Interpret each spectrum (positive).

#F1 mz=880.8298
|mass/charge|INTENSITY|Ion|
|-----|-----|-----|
|551.5005|5|C35H67O4+|
|579.5304|100||
|607.5622|77||
|880.8252|74|C55H110NO6+ (precursor)|
Annotation?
Level 3: TG 52:0 | C55H106O6 | [M+NH4]+. tR 663 s.

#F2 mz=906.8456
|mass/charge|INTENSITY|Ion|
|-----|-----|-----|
|577.5157|11|C37H69O4+|
|579.5325|4|C37H71O4+|
|605.5473|91|C39H73O4+|
|607.5631|60|C39H75O4+|
|633.5786|16|C41H77O4+|
|906.8422|100|C57H112NO6+ (precursor)|
Which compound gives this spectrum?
Level 3: TG 54:1 | C57H108O6 | [M+NH4]+. tR 665 s.

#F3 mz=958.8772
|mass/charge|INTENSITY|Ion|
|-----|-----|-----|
|575.5018|5|C37H67O4+|
|601.5173|12|C39H69O4+|
|603.5319|5|C39H71O4+|
|605.5448|1||
|629.5453|1||
|631.5650|1|C41H75O4+|
|635.5898|1||
|657.5784|4|C43H77O4+|
|659.5943|20|C43H79O4+|
|661.6072|19||
|685.6129|6|C45H81O4+|
|687.6267|2|C45H83O4+|
|941.8482|4|C61H113O6+ (loss of NH3)|
|958.8757|100|C61H116NO6+ (precursor)|
Which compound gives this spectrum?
[M+NH4]+ of TG 58:3, C61H112O6 (rule-based lipid annotation). tR 670 s.

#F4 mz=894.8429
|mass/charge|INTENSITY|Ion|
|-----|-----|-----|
|509.4510|1||
|523.4713|2|C33H63O4+|
|537.4811|1||
|551.5032|3|C35H67O4+|
|565.5138|2||
|579.5295|5||
|593.5468|36|C38H73O4+|
|607.5615|18||
|621.5790|15|C40H77O4+|
|635.5931|4||
|649.6113|5|C42H81O4+|
|829.6564|1||
|836.6206|1||
|894.8406|100|C56H112NO6+ (precursor)|
What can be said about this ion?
triacylglycerol; TG 53:0; C56H108O6; [M+NH4]+. Only the total of carbons and double bonds is known. tR 673 s.

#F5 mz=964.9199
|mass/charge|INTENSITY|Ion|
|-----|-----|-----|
|551.5021|3|C35H67O4+|
|579.5326|9|C37H71O4+|
|607.5628|18|C39H75O4+|
|635.5894|1||
|663.6241|49||
|691.6552|15||
|964.9199|100|C61H122NO6+ (precursor)|
Annotation?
[M+NH4]+ of TG 58:0, C61H118O6 (rule-based lipid annotation). Only the total of carbons and double bonds is known. tR 712 s.

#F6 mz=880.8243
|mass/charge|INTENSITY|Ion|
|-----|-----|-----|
|579.5304|70||
|607.5632|38|C39H75O4+|
|880.8256|100|C55H110NO6+ (precursor)|
Annotation?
[M+NH4]+ of TG 52:0, C55H106O6 (rule-based lipid annotation). tR 725 s.

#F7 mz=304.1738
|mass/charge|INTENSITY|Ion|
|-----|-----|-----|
|69.0349|7|C4H5O+|
|111.1180|4||
|113.0603|100|C6H9O2+|
|183.9538|3||
|199.1694|4|C12H23O2+|
|262.9799|3||
|287.1494|17|C14H23O6+ (loss of NH3)|
|287.2236|2||
|304.1754|20|C14H26NO6+ (precursor)|
Which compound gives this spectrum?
Ion formula C14H26NO6+; adduct and structure open. Class: Carboxylic acids and derivatives. Estimated probability 1.00. tR 727 s.

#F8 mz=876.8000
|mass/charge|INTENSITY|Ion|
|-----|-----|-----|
|217.0181|2||
|575.4958|2||
|576.5023|2||
|577.5164|51|C37H69O4+|
|579.5280|4||
|602.5162|2||
|603.5312|32|C39H71O4+|
|605.5425|2||
|647.5548|2||
|648.5630|7||
|681.6174|2||
|682.6307|5|C42H84NO5+|
|814.4705|2||
|876.7948|100|C55H106NO6+ (precursor)|
Which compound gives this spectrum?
[M+NH4]+ of TG 52:2, C55H102O6 (rule-based lipid annotation). tR 828 s.

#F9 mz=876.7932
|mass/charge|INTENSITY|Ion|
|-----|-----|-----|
|217.0202|2||
|575.5069|2|C37H67O4+|
|576.5022|2||
|577.5166|51|C37H69O4+|
|578.5146|2|C36H68NO4+|
|579.5225|5||
|602.5154|3||
|603.5324|32|C39H71O4+|
|647.5636|2|C41H75O5+|
|648.5585|5|C40H74NO5+|
|681.6230|1||
|682.6232|5||
|859.7665|2||
|876.7928|100||
Identity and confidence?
[M+NH4]+ of TG 52:2, C55H102O6 (rule-based lipid annotation). Sum composition; the individual chains are not resolved. tR 921 s.

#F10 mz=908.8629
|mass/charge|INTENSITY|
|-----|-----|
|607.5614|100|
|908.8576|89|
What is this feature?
[M+NH4]+ of TG 54:0, C57H110O6 (rule-based lipid annotation). tR 938 s.

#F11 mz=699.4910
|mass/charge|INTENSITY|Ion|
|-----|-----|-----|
|120.9682|1|C2H2O4P+|
|195.0424|1||
|341.2982|2||
|447.2473|2|C20H41NaO7P+|
|486.8878|1||
|528.2299|1||
|579.5309|20|C35H72NaO4+|
|601.5161|23|C37H70NaO4+ (loss of H3PO4)|
|639.2756|1||
|641.2630|1||
|664.6130|2||
|664.6358|3||
|699.4905|100|C37H73NaO8P+ (precursor)|
Annotation?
C37H73NaO8P+; most likely C37H73O8P as [M+Na]+. No structure assigned. Class: Glycerophospholipids. Estimated probability 0.97. tR 1015 s.

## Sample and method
Sample origin: Homo sapiens
Sample metadata: clinical group: healthy control; material: fasted plasma; method: positive mode QTOF
Dataset: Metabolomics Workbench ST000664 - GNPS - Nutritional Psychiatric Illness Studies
